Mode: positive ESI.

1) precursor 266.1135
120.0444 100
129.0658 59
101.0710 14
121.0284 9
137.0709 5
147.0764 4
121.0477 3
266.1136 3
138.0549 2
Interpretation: Likely formula C12H15N3O4 ([M+H]+, ion C12H16N3O4+). (p = 0.97). RT = 0.6 min.
Possible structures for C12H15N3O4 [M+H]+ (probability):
- 17% 5-amino-2-[(4-aminobenzoyl)amino]-5-oxopentanoic acid, NC(=O)CCC(NC(=O)c1ccc(N)cc1)C(=O)O
- 83% none of these
Assigned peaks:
- 101.0710 = C4H9N2O+
- 120.0444 = C7H6NO+
- 121.0284 = C7H5O2+
- 129.0658 = C5H9N2O2+
- 137.0709 = C7H9N2O+
- 147.0764 = C5H11N2O3+
- 266.1136 = C12H16N3O4+ (precursor)

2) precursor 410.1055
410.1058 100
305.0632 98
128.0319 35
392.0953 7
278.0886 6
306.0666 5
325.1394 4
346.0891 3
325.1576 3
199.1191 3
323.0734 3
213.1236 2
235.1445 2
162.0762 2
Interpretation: Likely formula C16H21NO10 ([M+Na]+, ion C16H21NNaO10+). (p = 0.97). RT = 0.6 min.
Assigned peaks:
- 128.0319 = C3H7NNaO3+
- 278.0886 = C10H16NO8+
- 305.0632 = C13H14NaO7+
- 392.0953 = C16H19NNaO9+ (loss of H2O)
- 410.1058 = C16H21NNaO10+ (precursor)

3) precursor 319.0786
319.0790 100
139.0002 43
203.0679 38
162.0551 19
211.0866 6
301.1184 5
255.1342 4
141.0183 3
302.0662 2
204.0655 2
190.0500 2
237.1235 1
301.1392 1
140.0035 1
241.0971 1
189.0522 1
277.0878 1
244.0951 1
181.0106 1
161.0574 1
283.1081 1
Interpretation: Composition C14H16NaO7+; not identified further. This ion alone may not settle the call. (p = 0.97). RT = 1.4 min.
Assigned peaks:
- 139.0002 = C4H4NaO4+
- 141.0183 = C6H5O4+
- 203.0679 = C10H12NaO3+
- 319.0790 = C14H16NaO7+ (precursor)

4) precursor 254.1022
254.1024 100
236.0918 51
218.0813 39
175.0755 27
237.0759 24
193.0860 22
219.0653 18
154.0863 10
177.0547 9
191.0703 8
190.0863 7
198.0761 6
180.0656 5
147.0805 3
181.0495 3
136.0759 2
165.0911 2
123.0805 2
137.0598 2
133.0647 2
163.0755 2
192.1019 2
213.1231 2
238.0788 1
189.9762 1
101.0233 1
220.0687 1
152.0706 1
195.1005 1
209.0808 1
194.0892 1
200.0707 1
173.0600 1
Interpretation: Composition C12H16NO5+; not identified further. (p = 1.00). RT = 1.4 min.
Assigned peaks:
- 123.0805 = C8H11O+
- 136.0759 = C8H10NO+
- 147.0805 = C10H11O+
- 154.0863 = C8H12NO2+
- 165.0911 = C10H13O2+ (loss of C2H3NO3)
- 175.0755 = C11H11O2+ (loss of CH5NO3)
- 177.0547 = C10H9O3+ (loss of C2H7NO2)
- 180.0656 = C9H10NO3+ (loss of C3H6O2)
- 181.0495 = C9H9O4+ (loss of C3H7NO)
- 190.0863 = C11H12NO2+ (loss of CH2O2 + H2O)
- 191.0703 = C11H11O3+ (loss of CH5NO2)
- 193.0860 = C11H13O3+ (loss of CH3NO2)
- 198.0761 = C9H12NO4+ (loss of C3H4O)
- 218.0813 = C12H12NO3+ (loss of 2 H2O)
- 219.0653 = C12H11O4+ (loss of H2O + NH3)
- 236.0918 = C12H14NO4+ (loss of H2O)
- 237.0759 = C12H13O5+ (loss of NH3)
- 254.1024 = C12H16NO5+ (precursor)

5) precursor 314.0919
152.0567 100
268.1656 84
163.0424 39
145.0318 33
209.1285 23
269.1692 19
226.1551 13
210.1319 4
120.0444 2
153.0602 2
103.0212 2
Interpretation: Likely formula C11H15N5O4S ([M+H]+, ion C11H16N5O4S+). (p = 0.97). RT = 1.2 min.
Possible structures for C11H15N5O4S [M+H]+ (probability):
- 48% CSCC1OC(n2cnc3c(=O)[nH]c(N)nc32)C(O)C1O
- 6% CSCC1OC(n2c(=O)[nH]c3c(N)ncnc32)C(O)C1O
- 46% none of these
Assigned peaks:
- 145.0318 = C6H9O2S+
- 152.0567 = C5H6N5O+
- 163.0424 = C6H11O3S+

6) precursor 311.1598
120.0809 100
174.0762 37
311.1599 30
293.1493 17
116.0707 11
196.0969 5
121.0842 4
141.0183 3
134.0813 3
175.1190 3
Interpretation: Likely formula C15H22N2O5 ([M+H]+, ion C15H23N2O5+). (p = 0.94). RT = 1.3 min.
Assigned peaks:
- 116.0707 = C5H10NO2+
- 120.0809 = C8H10N+
- 174.0762 = C7H12NO4+
- 196.0969 = C10H14NO3+
- 293.1493 = C15H21N2O4+ (loss of H2O)
- 311.1599 = C15H23N2O5+ (precursor)

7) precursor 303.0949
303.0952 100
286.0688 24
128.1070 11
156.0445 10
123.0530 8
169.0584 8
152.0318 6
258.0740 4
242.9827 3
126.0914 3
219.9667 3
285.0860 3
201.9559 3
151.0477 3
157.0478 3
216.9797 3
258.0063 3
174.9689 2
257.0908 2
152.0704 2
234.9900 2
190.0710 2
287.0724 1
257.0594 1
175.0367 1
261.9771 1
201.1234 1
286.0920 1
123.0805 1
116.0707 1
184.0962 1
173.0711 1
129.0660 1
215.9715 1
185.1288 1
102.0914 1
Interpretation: Likely formula C13H16N2O5 ([M+Na]+, ion C13H16N2NaO5+). (p = 0.99). RT = 0.6 min.
Assigned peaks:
- 123.0530 = C4H8N2NaO+
- 126.0914 = C7H12NO+
- 128.1070 = C7H14NO+
- 151.0477 = C5H8N2NaO2+
- 152.0318 = C5H7NNaO3+
- 152.0704 = C8H10NO2+
- 156.0445 = C10H6NO+
- 169.0584 = C5H10N2NaO3+
- 175.0367 = C8H8NaO3+
- 190.0710 = C7H12NO5+
- 257.0908 = C12H14N2NaO3+ (loss of CH2O2)
- 258.0740 = C12H13NNaO4+ (loss of CH3NO)
- 285.0860 = C13H14N2NaO4+ (loss of H2O)
- 286.0688 = C13H13NNaO5+ (loss of NH3)
- 303.0952 = C13H16N2NaO5+ (precursor)

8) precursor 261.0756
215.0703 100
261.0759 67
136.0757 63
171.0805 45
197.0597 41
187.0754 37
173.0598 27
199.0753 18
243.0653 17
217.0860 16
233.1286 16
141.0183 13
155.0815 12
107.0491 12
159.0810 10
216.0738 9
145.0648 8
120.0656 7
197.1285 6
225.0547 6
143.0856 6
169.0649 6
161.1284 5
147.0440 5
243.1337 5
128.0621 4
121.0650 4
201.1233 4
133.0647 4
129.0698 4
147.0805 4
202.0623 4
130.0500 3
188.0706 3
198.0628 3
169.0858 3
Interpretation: Composition C14H13O5+; not identified further. (p = 0.99). RT = 1.5 min.
Assigned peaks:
- 107.0491 = C7H7O+
- 121.0650 = C8H9O+
- 133.0647 = C9H9O+
- 141.0183 = C6H5O4+
- 143.0856 = C11H11+
- 145.0648 = C10H9O+
- 147.0440 = C9H7O2+
- 159.0810 = C11H11O+
- 169.0649 = C12H9O+ (loss of C2H4O4)
- 171.0805 = C12H11O+ (loss of C2H2O4)
- 173.0598 = C11H9O2+ (loss of C3H4O3)
- 187.0754 = C12H11O2+ (loss of C2H2O3)
- 197.0597 = C13H9O2+ (loss of CH2O2 + H2O)
- 199.0753 = C13H11O2+ (loss of CH2O3)
- 215.0703 = C13H11O3+ (loss of CH2O2)
- 217.0860 = C13H13O3+ (loss of CO2)
- 225.0547 = C14H9O3+ (loss of 2 H2O)
- 243.0653 = C14H11O4+ (loss of H2O)
- 261.0759 = C14H13O5+ (precursor)

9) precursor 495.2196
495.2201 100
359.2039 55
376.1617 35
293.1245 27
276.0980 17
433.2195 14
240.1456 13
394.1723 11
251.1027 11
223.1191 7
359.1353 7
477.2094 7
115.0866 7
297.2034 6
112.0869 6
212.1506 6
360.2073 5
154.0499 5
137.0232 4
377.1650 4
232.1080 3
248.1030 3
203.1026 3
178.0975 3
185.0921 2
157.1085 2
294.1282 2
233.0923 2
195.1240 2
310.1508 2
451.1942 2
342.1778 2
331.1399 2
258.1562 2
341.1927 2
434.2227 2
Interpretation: Likely formula C21H30N6O8 ([M+H]+, ion C21H31N6O8+). Likely class: Carboxylic acids and derivatives. (p = 1.00). RT = 1.5 min.
Assigned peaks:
- 112.0869 = C5H10N3+
- 115.0866 = C5H11N2O+
- 137.0232 = C7H5O3+
- 154.0499 = C7H8NO3+
- 157.1085 = C6H13N4O+
- 178.0975 = C9H12N3O+
- 185.0921 = C8H13N2O3+
- 203.1026 = C8H15N2O4+
- 212.1506 = C9H18N5O+
- 223.1191 = C10H15N4O2+
- 232.1080 = C12H14N3O2+
- 233.0923 = C12H13N2O3+
- 240.1456 = C10H18N5O2+
- 248.1030 = C12H14N3O3+
- 276.0980 = C13H14N3O4+
- 359.1353 = C17H19N4O5+
- 359.2039 = C14H27N6O5+
- 376.1617 = C17H22N5O5+
- 394.1723 = C17H24N5O6+
- 433.2195 = C20H29N6O5+ (loss of CH2O3)
- 477.2094 = C21H29N6O7+ (loss of H2O)
- 495.2201 = C21H31N6O8+ (precursor)

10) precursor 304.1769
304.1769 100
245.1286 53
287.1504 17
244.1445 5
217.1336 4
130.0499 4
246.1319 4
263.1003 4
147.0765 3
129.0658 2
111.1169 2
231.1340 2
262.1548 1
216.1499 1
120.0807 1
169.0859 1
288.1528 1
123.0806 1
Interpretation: Likely formula C15H21N5O2 ([M+H]+, ion C15H22N5O2+). (p = 0.97). RT = 0.9 min.
Possible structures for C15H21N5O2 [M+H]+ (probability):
- 45% N=C(N)NCCCC1NC(=O)C(Cc2ccccc2)NC1=O
- 55% none of these
Assigned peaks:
- 129.0658 = C5H9N2O2+
- 217.1336 = C13H17N2O+ (loss of C2H5N3O)
- 244.1445 = C14H18N3O+ (loss of CH4N2O)
- 245.1286 = C14H17N2O2+ (loss of CH5N3)
- 287.1504 = C15H19N4O2+ (loss of NH3)
- 304.1769 = C15H22N5O2+ (precursor)

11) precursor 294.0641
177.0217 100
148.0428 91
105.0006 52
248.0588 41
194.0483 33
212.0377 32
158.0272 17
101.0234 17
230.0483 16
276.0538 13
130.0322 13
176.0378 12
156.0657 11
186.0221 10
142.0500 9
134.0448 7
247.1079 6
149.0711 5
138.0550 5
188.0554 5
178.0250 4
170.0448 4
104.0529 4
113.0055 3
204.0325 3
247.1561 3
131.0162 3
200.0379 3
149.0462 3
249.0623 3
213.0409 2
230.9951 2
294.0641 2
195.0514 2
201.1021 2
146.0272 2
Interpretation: Likely formula C10H15NO7S ([M+H]+, ion C10H16NO7S+). (p = 0.98). RT = 0.7 min.
Possible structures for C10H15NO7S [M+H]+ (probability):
- 11% O=C(O)CCSCC(NC(=O)CCC(=O)O)C(=O)O (in silico)
- 3% NC(CSCCC(=O)OC(=O)CCC(=O)O)C(=O)O (in silico)
- 86% none of these
Assigned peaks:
- 101.0234 = C4H5O3+
- 105.0006 = C3H5O2S+
- 130.0322 = C5H8NOS+
- 134.0448 = C4H8NO4+
- 138.0550 = C7H8NO2+
- 142.0500 = C6H8NO3+
- 148.0428 = C5H10NO2S+
- 156.0657 = C7H10NO3+
- 158.0272 = C6H8NO2S+
- 176.0378 = C6H10NO3S+
- 177.0217 = C6H9O4S+
- 186.0221 = C7H8NO3S+
- 188.0554 = C7H10NO5+
- 194.0483 = C6H12NO4S+
- 212.0377 = C9H10NO3S+ (loss of CH6O4)
- 230.0483 = C9H12NO4S+ (loss of CH2O2 + H2O)
- 248.0588 = C9H14NO5S+ (loss of CH2O2)
- 276.0538 = C10H14NO6S+ (loss of H2O)
- 294.0641 = C10H16NO7S+ (precursor)

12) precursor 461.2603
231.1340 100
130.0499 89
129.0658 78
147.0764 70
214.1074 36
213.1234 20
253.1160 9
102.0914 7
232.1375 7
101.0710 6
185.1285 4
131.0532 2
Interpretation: Composition C20H37N4O8+; not identified further. Likely class: Carboxylic acids and derivatives. (p = 0.99). RT = 0.9 min.
Assigned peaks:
- 101.0710 = C4H9N2O+
- 102.0914 = C5H12NO+
- 129.0658 = C5H9N2O2+
- 130.0499 = C5H8NO3+
- 147.0764 = C5H11N2O3+
- 185.1285 = C9H17N2O2+
- 213.1234 = C10H17N2O3+
- 214.1074 = C10H16NO4+
- 231.1340 = C10H19N2O4+

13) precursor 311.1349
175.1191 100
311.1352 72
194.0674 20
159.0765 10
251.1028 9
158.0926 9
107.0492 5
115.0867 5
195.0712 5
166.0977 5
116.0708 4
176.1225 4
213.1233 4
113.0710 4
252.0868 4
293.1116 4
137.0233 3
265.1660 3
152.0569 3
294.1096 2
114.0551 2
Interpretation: Likely formula C13H18N4O5 ([M+H]+, ion C13H19N4O5+). (p = 0.95). RT = 0.9 min.
Assigned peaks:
- 107.0492 = C7H7O+
- 113.0710 = C5H9N2O+
- 115.0867 = C5H11N2O+
- 116.0708 = C5H10NO2+
- 158.0926 = C6H12N3O2+
- 159.0765 = C6H11N2O3+
- 166.0977 = C8H12N3O+
- 175.1191 = C6H15N4O2+
- 213.1233 = C10H17N2O3+ (loss of C3H2N2O2)
- 251.1028 = C12H15N2O4+ (loss of CH4N2O)
- 311.1352 = C13H19N4O5+ (precursor)

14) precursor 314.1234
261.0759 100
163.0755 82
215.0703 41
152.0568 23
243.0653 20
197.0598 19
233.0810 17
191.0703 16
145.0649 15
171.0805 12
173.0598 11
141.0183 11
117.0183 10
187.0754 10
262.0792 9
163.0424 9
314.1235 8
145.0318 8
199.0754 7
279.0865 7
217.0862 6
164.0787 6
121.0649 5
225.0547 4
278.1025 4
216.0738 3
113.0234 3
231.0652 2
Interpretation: Composition C14H20NO7+; not identified further. (p = 0.99). RT = 1.4 min.
Assigned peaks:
- 117.0183 = C4H5O4+
- 121.0649 = C8H9O+
- 141.0183 = C6H5O4+
- 145.0649 = C10H9O+
- 163.0755 = C10H11O2+
- 171.0805 = C12H11O+
- 173.0598 = C11H9O2+
- 187.0754 = C12H11O2+
- 191.0703 = C11H11O3+
- 197.0598 = C13H9O2+
- 199.0754 = C13H11O2+
- 215.0703 = C13H11O3+ (loss of CH9NO4)
- 217.0862 = C13H13O3+ (loss of CH7NO4)
- 225.0547 = C14H9O3+ (loss of H11NO4)
- 233.0810 = C13H13O4+ (loss of CH7NO3)
- 243.0653 = C14H11O4+ (loss of H9NO3)
- 261.0759 = C14H13O5+ (loss of 2 H2O + NH3)
- 278.1025 = C14H16NO5+ (loss of 2 H2O)
- 279.0865 = C14H15O6+ (loss of H2O + NH3)
- 314.1235 = C14H20NO7+ (precursor)

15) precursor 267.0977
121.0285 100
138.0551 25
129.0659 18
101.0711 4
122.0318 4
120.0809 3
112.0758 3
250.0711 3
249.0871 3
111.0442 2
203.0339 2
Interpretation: Likely formula C12H14N2O5 ([M+H]+, ion C12H15N2O5+). (p = 1.00). RT = 0.9 min.
Assigned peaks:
- 101.0711 = C4H9N2O+
- 121.0285 = C7H5O2+
- 129.0659 = C5H9N2O2+
- 138.0551 = C7H8NO2+

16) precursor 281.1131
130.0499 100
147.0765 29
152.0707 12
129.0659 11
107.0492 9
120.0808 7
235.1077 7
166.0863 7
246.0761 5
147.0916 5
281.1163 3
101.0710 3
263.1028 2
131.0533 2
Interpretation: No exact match. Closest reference: FA 9:4 amide of glutamine ([M+H]+ 279.1339), shifted by +1.9793 (+O -CH2). Likely C13H16N2O5, observed as [M+H]+. Treat the relationship as a lead only. RT = 1.4 min.
Assigned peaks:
- 101.0710 = C4H9N2O+
- 107.0492 = C7H7O+
- 120.0808 = C8H10N+
- 129.0659 = C5H9N2O2+
- 130.0499 = C5H8NO3+
- 147.0765 = C5H11N2O3+
- 152.0707 = C8H10NO2+
- 235.1077 = C12H15N2O3+ (loss of CH2O2)
- 263.1028 = C13H15N2O4+ (loss of H2O)
- 281.1163 = C13H17N2O5+ (precursor)

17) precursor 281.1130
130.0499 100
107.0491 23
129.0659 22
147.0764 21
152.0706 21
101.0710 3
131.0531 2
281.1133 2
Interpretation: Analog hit: Phenylacetylglutamine | NC(=O)CCC(NC(=O)Cc1ccccc1)C(=O)O | [M+H]+ | delta +15.9949 | +O. So [M+H]+ of C13H16N2O5. Suggests an extra oxygen (hydroxylated or oxidized form). The link is tentative. RT = 0.6 min.
Assigned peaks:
- 101.0710 = C4H9N2O+
- 107.0491 = C7H7O+
- 129.0659 = C5H9N2O2+
- 130.0499 = C5H8NO3+
- 147.0764 = C5H11N2O3+
- 152.0706 = C8H10NO2+
- 281.1133 = C13H17N2O5+ (precursor)

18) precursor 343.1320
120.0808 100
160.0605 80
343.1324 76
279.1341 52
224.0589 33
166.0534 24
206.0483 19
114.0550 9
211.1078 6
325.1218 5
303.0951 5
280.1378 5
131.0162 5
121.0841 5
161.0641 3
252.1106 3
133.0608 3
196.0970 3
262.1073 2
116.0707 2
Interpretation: Likely formula C15H22N2O5S ([M+H]+, ion C15H23N2O5S+). Likely class: Peptidomimetics. (p = 1.00). RT = 0.6 min.
Possible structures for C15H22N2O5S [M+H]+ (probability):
- 10% CS(=O)CCC(NC(=O)C(O)C(N)Cc1ccccc1)C(=O)O (in silico)
- 90% none of these
Assigned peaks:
- 114.0550 = C5H8NO2+
- 120.0808 = C8H10N+
- 131.0162 = C5H7O2S+
- 160.0605 = C6H10NO4+
- 166.0534 = C5H12NO3S+
- 206.0483 = C7H12NO4S+
- 211.1078 = C10H15N2O3+
- 224.0589 = C7H14NO5S+
- 279.1341 = C14H19N2O4+ (loss of CH4OS)
- 325.1218 = C15H21N2O4S+ (loss of H2O)
- 343.1324 = C15H23N2O5S+ (precursor)

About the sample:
Organism or sample type: Streptomyces sp.
Mass spectrometer: Q Exactive
This injection: method: C18 reversed phase, positive mode DDA, Q Exactive; time: 14 days; material: culture extract; medium: ISP-2 agar; extract: methanol
Data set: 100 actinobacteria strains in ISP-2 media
